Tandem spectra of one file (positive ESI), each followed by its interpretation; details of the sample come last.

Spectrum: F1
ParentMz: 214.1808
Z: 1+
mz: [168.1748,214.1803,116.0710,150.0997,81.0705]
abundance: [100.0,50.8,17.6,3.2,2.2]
annotation: ["C11H22N+ (loss of CH2O2)","precursor","C5H10NO2+ (loss of C7H14)",null,null]
Annotation: C12H24NO2+; most likely C12H23NO2 as [M+H]+. No structure assigned. Class: Carboxylic acids and derivatives. Retention time: 4.8 min.
Possible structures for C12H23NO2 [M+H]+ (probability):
  0.09 1-(3-methylbutylamino)cyclohexane-1-carboxylic acid, CC(C)CCNC1(C(=O)O)CCCCC1
  0.05 1-heptan-2-ylpyrrolidine-2-carboxylic acid, CCCCCC(C)N1CCCC1C(=O)O
  0.05 CCC=CCCCNC(C(=O)O)C(C)C
  0.81 other

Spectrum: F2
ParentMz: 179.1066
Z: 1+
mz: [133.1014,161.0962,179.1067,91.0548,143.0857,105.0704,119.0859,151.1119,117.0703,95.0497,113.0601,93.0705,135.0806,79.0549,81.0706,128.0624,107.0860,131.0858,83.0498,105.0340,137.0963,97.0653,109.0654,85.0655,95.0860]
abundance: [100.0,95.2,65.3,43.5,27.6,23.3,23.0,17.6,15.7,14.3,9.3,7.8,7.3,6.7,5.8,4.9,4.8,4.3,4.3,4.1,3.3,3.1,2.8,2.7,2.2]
annotation: ["C10H13+ (loss of CH2O2)","C11H13O+ (loss of H2O)","precursor","C7H7+ (loss of C4H8O2)","C11H11+ (loss of 2 H2O)","C8H9+ (loss of C3H6O2)","C9H11+ (loss of C2H4O2)","C10H15O+ (loss of CO)","C9H9+ (loss of C2H6O2)","C6H7O+ (loss of C5H8O)","C6H9O2+ (loss of C5H6)","C7H9+ (loss of C4H6O2)","C9H11O+ (loss of C2H4O)","C6H7+","C6H9+ (loss of C5H6O2)",null,"C8H11+ (loss of C3H4O2)","C10H11+ (loss of CH4O2)","C5H7O+ (loss of C6H8O)","C7H5O+ (loss of C4H10O)",null,null,null,null,null]
Annotation: Ion formula C11H15O2+; adduct and structure open. Possibly formed in the source. Retention time: 4.5 min.

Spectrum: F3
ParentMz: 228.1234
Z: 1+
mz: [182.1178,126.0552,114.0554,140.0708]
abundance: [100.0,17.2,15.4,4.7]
annotation: ["C10H16NO2+ (loss of CH2O2)","C6H8NO2+","C5H8NO2+","C7H10NO2+ (loss of C4H8O2)"]
Annotation: C11H18NO4+; most likely C11H17NO4 as [M+H]+. No structure assigned. Class: Carboxylic acids and derivatives. Retention time: 4.5 min.
Possible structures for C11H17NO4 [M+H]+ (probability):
  0.15 2-(2,6-dioxopiperidin-1-yl)-4-methylpentanoic acid, CC(C)CC(C(=O)O)N1C(=O)CCCC1=O
  0.14 2-(2,6-dioxopiperidin-1-yl)-3-methylpentanoic acid, CCC(C)C(C(=O)O)N1C(=O)CCCC1=O
  0.08 2-(2,6-dioxopiperidin-1-yl)hexanoic acid, CCCCC(C(=O)O)N1C(=O)CCCC1=O
  0.63 other

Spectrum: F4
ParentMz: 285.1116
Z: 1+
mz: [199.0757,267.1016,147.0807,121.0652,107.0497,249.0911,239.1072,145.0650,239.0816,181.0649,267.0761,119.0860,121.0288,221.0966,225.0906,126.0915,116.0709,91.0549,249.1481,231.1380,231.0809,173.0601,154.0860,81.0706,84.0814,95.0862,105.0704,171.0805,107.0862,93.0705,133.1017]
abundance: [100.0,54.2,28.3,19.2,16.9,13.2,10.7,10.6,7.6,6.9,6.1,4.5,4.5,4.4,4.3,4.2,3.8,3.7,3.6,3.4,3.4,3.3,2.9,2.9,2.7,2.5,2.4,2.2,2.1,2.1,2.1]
annotation: ["C13H11O2+ (loss of C4H6O2)","C17H15O3+ (loss of H2O)","C10H11O+","C8H9O+","C7H7O+","C17H13O2+ (loss of 2 H2O)","C16H15O2+ (loss of CH2O2)","C10H9O+",null,"C13H9O+",null,"C9H11+","C7H5O2+","C16H13O+ (loss of CH2O2 + H2O)","C15H13O2+ (loss of C2H4O2)",null,null,null,null,null,null,null,null,null,null,null,null,null,null,null,null]
Annotation: C17H17O4+; most likely C17H16O4 as [M+H]+. No structure assigned. Retention time: 4.5 min.

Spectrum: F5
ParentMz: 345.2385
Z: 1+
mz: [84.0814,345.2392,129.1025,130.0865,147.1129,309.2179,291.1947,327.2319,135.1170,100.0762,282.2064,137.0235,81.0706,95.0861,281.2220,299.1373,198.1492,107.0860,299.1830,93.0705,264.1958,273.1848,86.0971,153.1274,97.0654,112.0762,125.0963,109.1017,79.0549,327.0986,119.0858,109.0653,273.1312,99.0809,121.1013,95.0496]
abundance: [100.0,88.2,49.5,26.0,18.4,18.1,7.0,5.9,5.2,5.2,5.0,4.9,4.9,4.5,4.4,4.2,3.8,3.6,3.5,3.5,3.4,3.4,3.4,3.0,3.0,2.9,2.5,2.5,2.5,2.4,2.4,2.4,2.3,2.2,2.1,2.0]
annotation: ["C5H10N+","precursor","C6H13N2O+","C6H12NO2+","C6H15N2O2+","C17H29N2O3+ (loss of 2 H2O)",null,null,"C10H15+",null,"C16H28NO3+ (loss of CH5NO2)",null,"C6H9+","C7H11+","C16H29N2O2+ (loss of CH2O2 + H2O)",null,"C11H20NO2+","C8H11+",null,"C7H9+","C16H26NO2+ (loss of CH7NO3)",null,null,"C10H17O+","C6H9O+","C6H10NO+",null,"C8H13+","C6H7+",null,null,"C7H9O+",null,null,null,"C6H7O+"]
Annotation: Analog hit: 3-hydroxydecanoyl lysine | CCCCCCCC(O)CC(=O)NC(CCCCN)C(=O)O | [M+H]+ | delta +27.9949 | +CO. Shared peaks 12, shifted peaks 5. Likely C17H32N2O5, observed as [M+H]+. The link is tentative. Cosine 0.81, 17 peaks. Retention time: 4.3 min.

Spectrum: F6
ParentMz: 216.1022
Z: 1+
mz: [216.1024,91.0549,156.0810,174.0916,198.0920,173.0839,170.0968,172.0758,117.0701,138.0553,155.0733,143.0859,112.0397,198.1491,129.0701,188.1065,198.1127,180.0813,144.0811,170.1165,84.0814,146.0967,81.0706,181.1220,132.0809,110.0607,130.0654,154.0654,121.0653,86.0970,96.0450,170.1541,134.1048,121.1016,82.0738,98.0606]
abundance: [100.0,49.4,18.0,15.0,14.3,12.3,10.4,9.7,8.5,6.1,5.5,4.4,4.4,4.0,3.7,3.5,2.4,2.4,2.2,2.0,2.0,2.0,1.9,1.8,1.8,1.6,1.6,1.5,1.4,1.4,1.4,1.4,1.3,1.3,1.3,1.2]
annotation: ["precursor","C7H7+","C11H10N+ (loss of C2H4O2)","C11H12NO+ (loss of C2H2O)","C13H12NO+ (loss of H2O)","C11H11NO+•","C12H12N+ (loss of CH2O2)","C11H10NO+ (loss of C2H4O)","C9H9+ (loss of C4H5NO2)","C7H8NO2+ (loss of C6H6)","C11H9N+•","C11H11+ (loss of C2H3NO2)","C5H6NO2+",null,"C10H9+ (loss of C3H5NO2)","C12H14NO+ (loss of CO)",null,"C13H10N+ (loss of 2 H2O)","C10H10N+ (loss of C3H4O2)",null,"C5H10N+",null,null,null,null,null,null,null,null,null,null,null,null,null,null,null]
Annotation: Ion formula C13H14NO2+; adduct and structure open. Retention time: 4.9 min.

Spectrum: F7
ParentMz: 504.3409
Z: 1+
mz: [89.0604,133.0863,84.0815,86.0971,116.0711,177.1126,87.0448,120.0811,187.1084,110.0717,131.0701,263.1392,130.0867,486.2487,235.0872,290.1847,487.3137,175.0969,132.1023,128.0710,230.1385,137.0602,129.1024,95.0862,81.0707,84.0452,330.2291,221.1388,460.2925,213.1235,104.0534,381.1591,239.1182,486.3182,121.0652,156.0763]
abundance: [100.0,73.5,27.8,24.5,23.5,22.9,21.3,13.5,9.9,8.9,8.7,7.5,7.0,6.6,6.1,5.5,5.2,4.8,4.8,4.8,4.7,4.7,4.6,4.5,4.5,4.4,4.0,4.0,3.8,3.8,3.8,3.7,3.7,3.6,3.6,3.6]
annotation: ["C4H9O2+","C6H13O3+",null,null,null,"C8H17O4+","C4H7O2+",null,null,null,"C6H11O3+",null,null,null,null,null,"C22H47O11+ (loss of NH3)","C8H15O4+",null,null,"C11H20NO4+","C8H9O2+",null,"C7H11+","C6H9+",null,null,null,null,null,null,null,null,null,null,null]
Annotation: Ion formula C22H50NO11+; adduct and structure open. Class: Organooxygen compounds. Retention time: 4.4 min.

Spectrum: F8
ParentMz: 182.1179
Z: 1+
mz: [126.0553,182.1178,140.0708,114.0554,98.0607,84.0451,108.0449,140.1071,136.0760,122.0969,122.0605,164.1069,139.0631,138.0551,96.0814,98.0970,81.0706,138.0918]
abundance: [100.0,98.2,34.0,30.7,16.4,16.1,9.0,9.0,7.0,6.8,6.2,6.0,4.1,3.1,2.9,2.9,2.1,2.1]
annotation: ["C6H8NO2+ (loss of C4H8)","precursor","C7H10NO2+ (loss of C3H6)","C5H8NO2+ (loss of C5H8)","C5H8NO+ (loss of C5H8O)","C4H6NO+ (loss of C6H10O)","C6H6NO+ (loss of C4H10O)","C8H14NO+ (loss of C2H2O)","C8H10NO+ (loss of C2H6O)","C8H12N+ (loss of C2H4O2)","C7H8NO+ (loss of C3H8O)","C10H14NO+ (loss of H2O)",null,null,null,null,null,null]
Annotation: Ion formula C10H16NO2+; adduct and structure open. May be an in-source fragment of F3. Retention time: 4.5 min.

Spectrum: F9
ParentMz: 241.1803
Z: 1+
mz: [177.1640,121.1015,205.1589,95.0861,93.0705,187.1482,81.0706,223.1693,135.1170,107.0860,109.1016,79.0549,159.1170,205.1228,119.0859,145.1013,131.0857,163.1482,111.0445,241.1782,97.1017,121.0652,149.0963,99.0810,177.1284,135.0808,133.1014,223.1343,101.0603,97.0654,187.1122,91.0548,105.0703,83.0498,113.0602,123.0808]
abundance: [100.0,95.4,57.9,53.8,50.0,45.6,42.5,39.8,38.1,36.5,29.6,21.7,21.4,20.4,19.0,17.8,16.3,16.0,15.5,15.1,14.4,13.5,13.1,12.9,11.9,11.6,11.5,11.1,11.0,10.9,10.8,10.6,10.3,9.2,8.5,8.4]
annotation: ["C13H21+ (loss of CH2O2 + H2O)","C9H13+","C14H21O+ (loss of 2 H2O)","C7H11+","C7H9+","C14H19+ (loss of 3 H2O)","C6H9+","C14H23O2+ (loss of H2O)","C10H15+","C8H11+","C8H13+","C6H7+","C12H15+ (loss of C2H10O3)",null,"C9H11+","C11H13+ (loss of C3H12O3)","C10H11+","C12H19+ (loss of C2H6O3)","C6H7O2+","precursor","C7H13+","C8H9O+",null,"C6H11O+","C12H17O+ (loss of C2H8O2)",null,null,null,"C5H9O2+","C6H9O+",null,"C7H7+","C8H9+","C5H7O+","C6H9O2+","C8H11O+"]
Annotation: Ion formula C14H25O3+; adduct and structure open. Retention time: 4.9 min.

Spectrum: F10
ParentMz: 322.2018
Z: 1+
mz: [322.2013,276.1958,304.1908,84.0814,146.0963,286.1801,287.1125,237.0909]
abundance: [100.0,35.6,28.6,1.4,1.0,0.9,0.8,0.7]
annotation: ["precursor","C17H26NO2+ (loss of CH2O2)","C18H26NO3+ (loss of H2O)",null,null,null,null,null]
Annotation: Ion formula C18H28NO4+; adduct and structure open. Retention time: 4.7 min.

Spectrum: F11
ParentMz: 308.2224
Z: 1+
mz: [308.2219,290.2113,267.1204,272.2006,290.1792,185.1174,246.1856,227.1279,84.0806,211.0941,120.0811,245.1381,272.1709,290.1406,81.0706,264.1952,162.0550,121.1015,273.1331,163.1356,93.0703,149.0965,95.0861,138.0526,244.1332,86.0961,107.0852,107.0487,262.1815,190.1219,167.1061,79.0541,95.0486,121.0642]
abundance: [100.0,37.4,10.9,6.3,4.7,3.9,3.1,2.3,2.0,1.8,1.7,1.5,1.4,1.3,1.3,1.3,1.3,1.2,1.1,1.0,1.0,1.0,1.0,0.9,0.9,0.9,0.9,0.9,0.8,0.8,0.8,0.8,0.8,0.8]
annotation: ["precursor","C18H28NO2+ (loss of H2O)",null,"C18H26NO+ (loss of 2 H2O)",null,"C10H17O3+","C16H24NO+ (loss of C2H6O2)",null,"C5H10N+",null,"C8H10N+",null,null,null,null,null,null,null,null,null,null,null,null,null,null,null,null,null,null,null,null,null,null,null]
Annotation: Best ion formula, uncertain: C18H30NO3+. Another ion of the same compound would help confirm this. Retention time: 4.7 min.

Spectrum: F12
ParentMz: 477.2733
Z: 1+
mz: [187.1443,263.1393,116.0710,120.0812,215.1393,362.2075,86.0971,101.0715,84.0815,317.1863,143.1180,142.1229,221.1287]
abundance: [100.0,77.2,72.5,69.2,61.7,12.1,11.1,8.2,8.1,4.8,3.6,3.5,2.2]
annotation: ["C9H19N2O2+","C14H19N2O3+","C5H10NO2+","C8H10N+","C10H19N2O3+","C19H28N3O4+","C5H12N+","C4H9N2O+","C5H10N+","C18H25N2O3+",null,null,null]
Annotation: C24H37N4O6+; most likely C24H36N4O6 as [M+H]+. No structure assigned. Class: Polypeptides. Retention time: 4.4 min.
Possible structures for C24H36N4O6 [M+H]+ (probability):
  0.13 CCC(C)C(NC(=O)C(N)C(C)O)C(=O)NC(Cc1ccccc1)C(=O)N1CCCC1C(=O)O (in silico)
  0.08 CC(C)CC(NC(=O)C(N)C(C)O)C(=O)NC(Cc1ccccc1)C(=O)N1CCCC1C(=O)O (in silico)
  0.79 other

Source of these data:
Organism or sample type: Mus musculus
Instrument: Q Exactive
Study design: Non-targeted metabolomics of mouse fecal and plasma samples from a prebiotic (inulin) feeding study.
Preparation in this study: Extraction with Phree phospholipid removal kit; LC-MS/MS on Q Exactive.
Material: feces
Extract: Phree phospholipid removal kit
Treatment: inulin prebiotic
Study: Plasma and Fecal Samples
MassIVE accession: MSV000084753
